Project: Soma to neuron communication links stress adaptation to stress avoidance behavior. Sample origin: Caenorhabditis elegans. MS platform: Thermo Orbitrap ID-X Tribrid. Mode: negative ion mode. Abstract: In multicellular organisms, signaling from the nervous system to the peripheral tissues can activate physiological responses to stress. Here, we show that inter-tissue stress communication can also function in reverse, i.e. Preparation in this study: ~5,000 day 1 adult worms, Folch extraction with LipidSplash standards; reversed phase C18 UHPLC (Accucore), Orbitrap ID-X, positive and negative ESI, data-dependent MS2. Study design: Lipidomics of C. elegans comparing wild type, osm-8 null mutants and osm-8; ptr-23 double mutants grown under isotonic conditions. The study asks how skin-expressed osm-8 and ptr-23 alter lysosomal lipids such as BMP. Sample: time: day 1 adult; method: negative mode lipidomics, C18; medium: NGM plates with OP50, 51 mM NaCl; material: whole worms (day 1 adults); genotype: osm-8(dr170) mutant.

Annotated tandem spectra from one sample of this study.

Scan(title=1, pepmass=317.1605, charge_state="1-", rt_sec=516, collision_energy=30, msms={59.0138: (999, "C2H3O2-"), 99.0452: (455, "C5H7O2-"), 87.0089: (367, "C3H3O3-"), 317.1612: (284, "C15H25O7- (precursor)"), 57.0346: (238, "C3H5O-"), 235.9754: 205, 113.0609: (165, "C6H9O2-"), 257.1055: 156, 50.0592: 122})
Call: Ion formula C15H25O7-; adduct and structure open.

Scan(title=2, pepmass=257.1029, charge_state="1-", rt_sec=516, collision_energy=30, msms={257.1047: (999, "C12H17O6- (precursor)"), 87.0086: (854, "C3H3O3-"), 57.0346: (835, "C3H5O-"), 155.0720: (826, "C8H11O3-"), 83.0501: (823, "C5H7O-"), 137.0608: (701, "C8H9O2-")})
Call: Ion formula C12H17O6-; adduct and structure open.

Scan(title=3, pepmass=301.1656, charge_state="1-", rt_sec=516, collision_energy=30, msms={59.0138: (999, "C2H3O2-"), 301.1668: (511, "C15H25O6- (precursor)"), 87.0087: (321, "C3H3O3-"), 99.0451: (270, "C5H7O2-"), 92.0210: 207, 101.1227: 172})
Call: Ion formula C15H25O6-; adduct and structure open.

Scan(title=4, pepmass=285.2070, charge_state="1-", rt_sec=517, collision_energy=30, msms={285.2085: (999, "C16H29O4- (precursor)"), 59.0140: (822, "C2H3O2-"), 121.0294: (366, "C7H5O2-"), 235.2535: 256, 168.8246: 243, 125.8600: 231})
Call: Ion formula C16H29O4-; adduct and structure open.

Scan(title=5, pepmass=838.5590, charge_state="1-", rt_sec=518, collision_energy=30, msms={277.2173: (999, "C18H29O2-"), 275.2013: (627, "C18H27O2-"), 279.2331: (622, "C18H31O2-"), 281.2486: (598, "C18H33O2-"), 764.5231: (369, "C43H75NO8P- (C3H6O2 lost)"), 301.1644: 140, 168.0431: (83, "C4H11NO4P-"), 278.2213: 71, 224.0701: (59, "C7H15NO5P-"), 765.5284: 55, 303.2342: 45, 280.2363: 40, 253.2188: 39, 504.3088: 35, 282.2539: 34, 276.2091: 31, 277.2567: 29, 506.3218: 28})
Call: PC 36:5, C44H78NO8P, [M+CH3COO]-; phosphatidylcholine by its class-specific fragments.

Scan(title=6, pepmass=259.1549, charge_state="1-", rt_sec=518, collision_energy=30, msms={87.0085: (999, "C3H3O3-"), 59.0138: (627, "C2H3O2-"), 259.1558: (451, "C13H23O5- (precursor)"), 99.0451: (364, "C5H7O2-"), 57.0347: (254, "C3H5O-"), 181.8508: 163, 110.0028: 153})
Call: Ion formula C13H23O5-; adduct and structure open.

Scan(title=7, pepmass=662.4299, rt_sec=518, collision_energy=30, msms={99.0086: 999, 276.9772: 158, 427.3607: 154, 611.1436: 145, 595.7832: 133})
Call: No confident match or formula.

Scan(title=8, pepmass=343.2122, charge_state="1-", rt_sec=518, collision_energy=30, msms={59.0139: (999, "C2H3O2-"), 187.8893: 260, 113.0602: (247, "C6H9O2-"), 156.0261: 236})
Call: Ion formula C18H31O6-; adduct and structure open.

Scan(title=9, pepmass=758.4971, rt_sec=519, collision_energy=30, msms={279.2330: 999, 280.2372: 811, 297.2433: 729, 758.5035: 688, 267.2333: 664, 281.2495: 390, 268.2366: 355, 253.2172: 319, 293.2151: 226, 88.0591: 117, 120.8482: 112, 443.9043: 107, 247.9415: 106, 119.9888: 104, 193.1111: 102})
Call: No confident match or formula.

Scan(title=10, pepmass=850.5589, charge_state="1-", rt_sec=519, collision_energy=30, msms={267.2329: (999, "C17H31O2-"), 301.2173: (404, "C20H29O2-"), 776.5234: (221, "C44H75NO8P- (C3H6O2 lost)"), 287.2017: (97, "C19H27O2-"), 268.2363: 72, 257.2275: (70, "C19H29-"), 281.2487: (59, "C18H33O2-"), 777.5278: 52, 168.0430: (49, "C4H11NO4P-"), 303.2330: 35, 492.3096: 33, 526.2942: 33, 302.2209: 33, 224.0694: 33, 265.2171: 29, 243.2123: 19, 203.1806: 12})
Call: Lipid: PC 17:1_20:5 (C45H78NO8P, [M+CH3COO]-).

Scan(title=11, pepmass=800.5435, charge_state="1-", rt_sec=519, collision_energy=30, msms={277.2171: (999, "C18H29O2-"), 241.2172: (362, "C15H29O2-"), 726.5067: (247, "C40H73NO8P- (C3H6O2 lost)"), 251.2017: (218, "C16H27O2-"), 267.2326: (111, "C17H31O2-"), 466.2975: 63, 278.2213: 58, 279.2337: (55, "C18H31O2-"), 727.5110: 47, 224.0698: (45, "C7H15NO5P-"), 168.0437: (45, "C4H11NO4P-"), 239.2021: 33, 242.2218: 31, 277.1778: 29, 194.8925: 20, 277.1847: 17})
Call: Fragments are those of a phosphatidylcholine. Mass fits PC 15:0_18:3, C41H76NO8P, as [M+CH3COO]-.

Scan(title=12, pepmass=760.4910, charge_state="1-", rt_sec=519, collision_energy=30, msms={301.2168: (999, "C20H29O2-"), 279.2339: 659, 257.2279: (172, "C19H29-"), 281.2463: 125, 140.0117: (121, "C2H7NO4P-"), 760.4997: (120, "C43H71NO8P- (precursor)"), 148.1340: (90, "C7H18NO2-"), 254.2166: 84, 243.8819: 84, 160.9767: 80, 158.9394: 79})
Call: Head-group and chain ions give phosphatidylethanolamine: PE 18:2_20:5, C43H72NO8P, [M-H]-.
